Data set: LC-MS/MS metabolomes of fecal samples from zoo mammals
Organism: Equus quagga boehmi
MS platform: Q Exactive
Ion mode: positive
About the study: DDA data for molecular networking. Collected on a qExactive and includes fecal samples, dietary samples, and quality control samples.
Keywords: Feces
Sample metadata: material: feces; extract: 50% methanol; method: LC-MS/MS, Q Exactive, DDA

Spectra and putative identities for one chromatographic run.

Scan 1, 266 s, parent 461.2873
99.0440(141) (C5H7O2+);109.0651(276) (C7H9O+);239.1796(321) (C18H23+);257.1898(999) (C18H25O+);267.1742(388) (C19H23O+);269.1892(160) (C19H25O+);271.2052(137) (C19H27O+);283.1690(127) (C19H23O2+);285.1844(617) (C19H25O2+);287.2011(312) (C19H27O2+);301.1797(202) (C19H25O3+);303.1954(305) (C19H27O3+);425.2686(157) (C27H37O4+ (2 H2O lost));443.2820(205)
What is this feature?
Ion formula C27H41O6+; adduct and structure open.

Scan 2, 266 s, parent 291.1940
57.0338(172);81.0698(167) (C6H9+);107.0854(152) (C8H11+);109.0649(164) (C7H9O+);119.0855(127) (C9H11+);121.0648(143) (C8H9O+);131.0856(162) (C10H11+);135.0806(183) (C9H11O+);145.1012(158) (C11H13+);149.0961(241) (C10H13O+);173.1325(130) (C13H17+);219.1380(191);273.1845(538) (C18H25O2+ (H2O lost));291.1949(999) (C18H27O3+ (precursor))
Annotation?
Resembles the [M+H-2H2O]+ spectrum of FA 18:2;O3 (m/z 293.2111); the precursor differs by -H2. Ion formula C18H27O3+. Treat the relationship as a lead only.

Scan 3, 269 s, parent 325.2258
84.0807(75) (C5H10N+);86.0963(999) (C5H12N+);91.0541(503) (C7H7+ benzyl/tropylium);233.1644(423) (C14H21N2O+ (C7H8 lost));325.2269(134) (C21H29N2O+ (precursor))
Annotation?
[M]+, C21H29N2O, CC[N+](CC)(CC(=O)Nc1c(C)cccc1C)Cc1ccccc1, Denatonium [level 2]

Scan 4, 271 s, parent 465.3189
109.0647(223) (C7H9O+);113.0598(39);136.0617(69);147.1170(58) (C11H15+);177.0909(52) (C11H13O2+);251.1785(53) (C19H23+);253.1946(448) (C19H25+);269.1902(120);271.2052(999) (C19H27O+);287.2000(258) (C19H27O2+);289.2162(141) (C19H29O2+);305.2112(151) (C19H29O3+);429.3002(44) (C27H41O4+ (2 H2O lost));447.3044(53)
What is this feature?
Ion formula C27H45O6+; adduct and structure open.

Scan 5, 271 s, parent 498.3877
81.0703(27);84.0807(151) (C5H10N+);100.0754(39);109.0648(25);121.1013(21);126.0913(348) (C7H12NO+);147.1168(27);183.1491(726) (C10H19N2O+);289.2070(23);310.2374(34);336.2526(603) (C20H34NO3+);338.2688(188) (C20H36NO3+);355.2953(99) (C20H39N2O3+);480.3792(999) (C27H50N3O4+ (H2O lost))
Best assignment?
Tentative composition C27H52N3O5+.

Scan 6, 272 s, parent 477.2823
109.0646(169) (C7H9O+);147.1165(130) (C11H15+);191.1063(117) (C12H15O2+);251.1794(214) (C19H23+);253.1947(936) (C19H25+);254.2024(132) (C19H26+•);269.1897(852) (C19H25O+);271.2053(999) (C19H27O+);281.2267(118) (C21H29+);287.2000(344) (C19H27O2+);299.2358(121) (C21H31O+);303.1957(138) (C19H27O3+);459.2744(168) (C27H39O6+ (H2O lost));477.2880(309) (C27H41O7+ (precursor))
What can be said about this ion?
Tentative composition C27H41O7+.

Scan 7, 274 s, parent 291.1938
81.0698(357) (C6H9+);95.0854(229) (C7H11+);119.0855(255) (C9H11+);121.0649(184) (C8H9O+);123.0803(257) (C8H11O+);135.0805(286) (C9H11O+);145.1012(216) (C11H13+);147.0808(177) (C10H11O+);147.1167(189) (C11H15+);149.0120(224);149.0960(200) (C10H13O+);177.0072(270);273.1844(459) (C18H25O2+ (H2O lost));291.1946(999) (C18H27O3+ (precursor))
Best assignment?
Ion formula C18H27O3+; adduct and structure open.

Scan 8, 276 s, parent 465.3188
109.0647(341) (C7H9O+);121.1009(58) (C9H13+);136.0616(38);145.1013(74) (C11H13+);147.1168(127) (C11H15+);171.1166(83) (C13H15+);225.1636(124) (C17H21+);241.1947(133) (C18H25+);253.1948(615) (C19H25+);269.1891(109);271.2052(999) (C19H27O+);287.2000(210) (C19H27O2+);289.2158(434) (C19H29O2+);447.3065(42)
Which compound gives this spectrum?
Ion formula C27H45O6+; adduct and structure open.

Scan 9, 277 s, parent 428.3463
72.0808(35);126.1276(27);186.1122(61) (C9H16NO3+);212.2006(960) (C13H26NO+);226.2164(102) (C14H28NO+);257.1855(57) (C13H25N2O3+);297.2897(94) (C18H37N2O+);314.3162(71) (C18H40N3O+);410.3369(41) (C23H44N3O3+ (H2O lost));411.3212(44) (C23H43N2O4+ (NH3 lost));428.3477(999) (C23H46N3O4+ (precursor))
What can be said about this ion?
Ion C23H46N3O4+, likely [M+H]+ of C23H45N3O4; structure open.
Chance of each structure for C23H45N3O4 [M+H]+: CCCCCCCCCC(=O)NCCCCNCCCCNC(=O)CCCC(=O)O (in silico), p=0.13 | not listed, p=0.87

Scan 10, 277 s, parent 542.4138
228.1593(882) (C12H22NO3+);298.2373(985) (C17H32NO3+);302.2446(21);524.4050(80) (C29H54N3O5+ (H2O lost));525.3899(29);542.4157(999) (C29H56N3O6+ (precursor))
Annotation?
Ion C29H56N3O6+, likely [M+H]+ of C29H55N3O6; structure open.

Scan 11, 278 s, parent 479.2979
109.0648(155) (C7H9O+);147.1167(40);171.1167(25);253.1948(373) (C19H25+);269.1898(28);271.2053(999) (C19H27O+);283.1688(33);285.1852(27);287.2005(54) (C19H27O2+);289.2159(78) (C19H29O2+);301.1796(64) (C19H25O3+);303.1948(28);461.2902(66) (C27H41O6+ (H2O lost))
What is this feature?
Ion formula C27H43O7+; adduct and structure open.

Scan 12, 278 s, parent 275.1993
81.0700(82) (C6H9+);91.0542(97) (C7H7+);95.0855(138) (C7H11+);105.0698(174) (C8H9+);107.0855(109) (C8H11+);119.0856(210) (C9H11+);131.0856(84) (C10H11+);133.1011(330) (C10H13+);145.1012(123) (C11H13+);147.1167(317) (C11H15+);159.1170(115) (C12H15+);161.1328(106) (C12H17+);257.1902(131) (C18H25O+ (H2O lost));275.2003(999) (C18H27O2+ (precursor))
What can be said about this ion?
Ion formula C18H27O2+; adduct and structure open.

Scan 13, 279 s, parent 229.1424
57.0338(95) (C3H5O+);67.0543(109) (C5H7+);85.0285(143) (C4H5O2+);93.0699(190) (C7H9+);95.0855(879) (C7H11+);109.1012(402) (C8H13+);115.0866(90);119.0855(317) (C9H11+);137.0960(413) (C9H13O+ (C3H8O3 lost));155.1066(999) (C9H15O2+ (C3H6O2 lost));164.9845(279);188.0007(119);209.0600(179);229.1429(383) (C12H21O4+ (precursor))
Identity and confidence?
Ion C12H21O4+, likely [M+H]+ of C12H20O4; structure open.

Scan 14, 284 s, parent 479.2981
109.0648(130) (C7H9O+);154.1224(104);171.1487(97);191.1064(964) (C12H15O2+);251.1792(93) (C19H23+);253.1946(286) (C19H25+);269.1898(240) (C19H25O+);271.2054(752) (C19H27O+);285.1849(93) (C19H25O2+);287.2002(999) (C19H27O2+);289.2164(110) (C19H29O2+);301.1790(145) (C19H25O3+);305.2104(101) (C19H29O3+);461.2915(100)
What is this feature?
Ion formula C27H43O7+; adduct and structure open.

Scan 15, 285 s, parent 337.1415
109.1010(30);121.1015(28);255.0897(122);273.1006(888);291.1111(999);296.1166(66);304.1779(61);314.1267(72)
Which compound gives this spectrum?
Not annotated.

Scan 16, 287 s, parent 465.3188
109.0648(155) (C7H9O+);253.1948(334) (C19H25+);271.2052(999) (C19H27O+);289.2159(69) (C19H29O2+);447.3096(26)
Which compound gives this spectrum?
Ion formula C27H45O6+; adduct and structure open.

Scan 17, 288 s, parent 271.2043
81.0700(71) (C6H9+);95.0855(86) (C7H11+);121.1012(74) (C9H13+);147.1167(76) (C11H15+);159.1168(62) (C12H15+);171.1169(94) (C13H15+);211.1480(73) (C16H19+ (C3H8O lost));224.1643(143);225.1670(82);229.0614(74);235.1693(98);243.0762(517);253.1949(759) (C19H25+ (H2O lost));271.2056(999) (C19H27O+ (precursor))
What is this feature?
Ion formula C19H27O+; adduct and structure open.

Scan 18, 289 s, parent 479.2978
107.0853(25);109.0646(91) (C7H9O+);147.1167(33);191.1067(42) (C12H15O2+);253.1947(353) (C19H25+);257.1893(45) (C18H25O+);269.1888(49);271.2052(999) (C19H27O+);285.1848(63) (C19H25O2+);287.1995(100) (C19H27O2+);289.2157(161) (C19H29O2+);301.1786(25);305.2105(29);461.2905(73) (C27H41O6+ (H2O lost))
Which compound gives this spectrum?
Ion formula C27H43O7+; adduct and structure open. Class: Steroids and steroid derivatives.

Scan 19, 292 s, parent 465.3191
95.0856(28);109.0648(251) (C7H9O+);113.0596(59) (C6H9O2+);129.0545(30);145.1013(31);147.1166(62) (C11H15+);159.1166(28);251.1791(54) (C19H23+);253.1948(436) (C19H25+);269.1898(173);271.2053(999) (C19H27O+);287.1996(135) (C19H27O2+);289.2158(509) (C19H29O2+);305.2107(67) (C19H29O3+)
Best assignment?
Ion formula C27H45O6+; adduct and structure open.

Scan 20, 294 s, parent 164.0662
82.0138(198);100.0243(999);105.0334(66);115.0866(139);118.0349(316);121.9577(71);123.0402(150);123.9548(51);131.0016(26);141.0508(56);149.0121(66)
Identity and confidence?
No annotation.

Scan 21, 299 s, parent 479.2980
109.0646(75) (C7H9O+);145.1013(78) (C11H13+);159.1167(63) (C12H15+);191.1063(123) (C12H15O2+);251.1790(59) (C19H23+);253.1948(140) (C19H25+);269.1896(81) (C19H25O+);271.2053(941) (C19H27O+);287.2001(999) (C19H27O2+);289.2163(71) (C19H29O2+);301.1787(67) (C19H25O3+);305.2110(250) (C19H29O3+);461.2915(77);479.3050(75) (C27H43O7+ (precursor))
Identity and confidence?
Ion formula C27H43O7+; adduct and structure open.

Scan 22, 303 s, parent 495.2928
109.0648(144) (C7H9O+);123.0805(56) (C8H11O+);147.1169(35);177.0913(38);191.1070(77) (C12H15O2+);241.1968(21);251.1791(176) (C19H23+);269.1896(999) (C19H25O+);285.1848(29);287.2002(241) (C19H27O2+);477.2840(90) (C27H41O7+ (H2O lost));495.2977(27) (C27H43O8+ (precursor))
Best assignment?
Tentative composition C27H43O8+.

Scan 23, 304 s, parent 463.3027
109.0647(331) (C7H9O+);121.1012(201) (C9H13+);147.1165(218) (C11H15+);223.1478(620) (C17H19+);241.1952(287) (C18H25+);251.1798(248) (C19H23+);253.1951(274) (C19H25+);259.2055(212) (C18H27O+);269.1894(999) (C19H25O+);271.2056(763) (C19H27O+);285.1850(351) (C19H25O2+);287.2003(637) (C19H27O2+);289.2155(215) (C19H29O2+);303.1949(451) (C19H27O3+)
What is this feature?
Ion formula C27H43O6+; adduct and structure open.

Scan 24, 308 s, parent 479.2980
109.0648(139) (C7H9O+);145.1011(200) (C11H13+);147.1171(99) (C11H15+);159.1171(109) (C12H15+);191.1062(138) (C12H15O2+);251.1793(107) (C19H23+);253.1949(340) (C19H25+);269.1893(201) (C19H25O+);271.2054(999) (C19H27O+);287.2002(972) (C19H27O2+);289.2160(650) (C19H29O2+);301.1797(114) (C19H25O3+);305.2112(217) (C19H29O3+);319.1913(82) (C19H27O4+)
What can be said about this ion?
Ion formula C27H43O7+; adduct and structure open.

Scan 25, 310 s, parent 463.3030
109.0648(165) (C7H9O+);129.0545(25);236.1559(46);239.1789(41) (C18H23+);251.1792(144) (C19H23+);253.1948(24);257.1896(181) (C18H25O+);269.1896(999) (C19H25O+);271.2052(47) (C19H27O+);285.1842(32);287.2001(223) (C19H27O2+);303.1949(105) (C19H27O3+);427.2841(28);445.2935(47) (C27H41O5+ (H2O lost))
What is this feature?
Ion formula C27H43O6+; adduct and structure open.

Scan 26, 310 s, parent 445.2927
109.0645(48) (C7H9O+);121.1014(35);129.0546(45) (C6H9O3+);211.1477(40) (C16H19+);236.1556(69);239.1793(84) (C18H23+);251.1791(233) (C19H23+);257.1898(270) (C18H25O+);267.1744(33);269.1896(999) (C19H25O+);285.1853(48) (C19H25O2+);287.2005(129) (C19H27O2+);303.1945(95) (C19H27O3+);445.2926(31) (C27H41O5+ (precursor))
Annotation?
Ion formula C27H41O5+; adduct and structure open.

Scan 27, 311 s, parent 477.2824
109.0647(113) (C7H9O+);236.1556(61);251.1792(174) (C19H23+);269.1896(999) (C19H25O+);285.1842(39);287.2002(135) (C19H27O2+);303.1944(21);459.2735(59) (C27H39O6+ (H2O lost));477.2841(23) (C27H41O7+ (precursor))
What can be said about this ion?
Tentative composition C27H41O7+.

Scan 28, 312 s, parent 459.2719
99.0441(59) (C5H7O2+);109.0647(131) (C7H9O+);121.1012(26);147.1169(27);159.1171(29);211.1478(31);236.1555(54);251.1797(230) (C19H23+);267.1733(30);269.1895(999) (C19H25O+);285.1844(117) (C19H25O2+);287.2005(88) (C19H27O2+);441.2628(66) (C27H37O5+ (H2O lost));459.2750(113) (C27H39O6+ (precursor))
Identity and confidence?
Ion formula C27H39O6+; adduct and structure open.

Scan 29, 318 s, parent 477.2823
99.0440(444) (C5H7O2+);109.0649(345) (C7H9O+);127.0386(255) (C6H7O3+);147.1169(240) (C11H15+);155.0853(324) (C12H11+);173.0963(243) (C12H13O+);251.1802(410) (C19H23+);267.1744(225) (C19H23O+);269.1891(999) (C19H25O+);285.1841(819) (C19H25O2+);287.1995(586) (C19H27O2+);303.1957(454) (C19H27O3+);459.2685(229);477.2818(344) (C27H41O7+ (precursor))
Identity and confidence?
Tentative composition C27H41O7+.

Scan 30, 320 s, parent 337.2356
95.0855(89) (C7H11+);121.1013(107) (C9H13+);133.1012(87) (C10H13+);135.1164(90) (C10H15+);149.1324(103) (C11H17+);159.1168(183) (C12H15+);175.1484(451) (C13H19+);179.0161(101);231.1740(117) (C16H23O+);255.2104(359) (C19H27+ (CH6O4 lost));273.2214(999) (C19H29O+ (CH2O2 + H2O lost));291.2325(242) (C19H31O2+ (CH2O2 lost));301.2159(271) (C20H29O2+ (2 H2O lost));337.2371(378) (C20H33O4+ (precursor))
Best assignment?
Ion formula C20H33O4+; adduct and structure open.
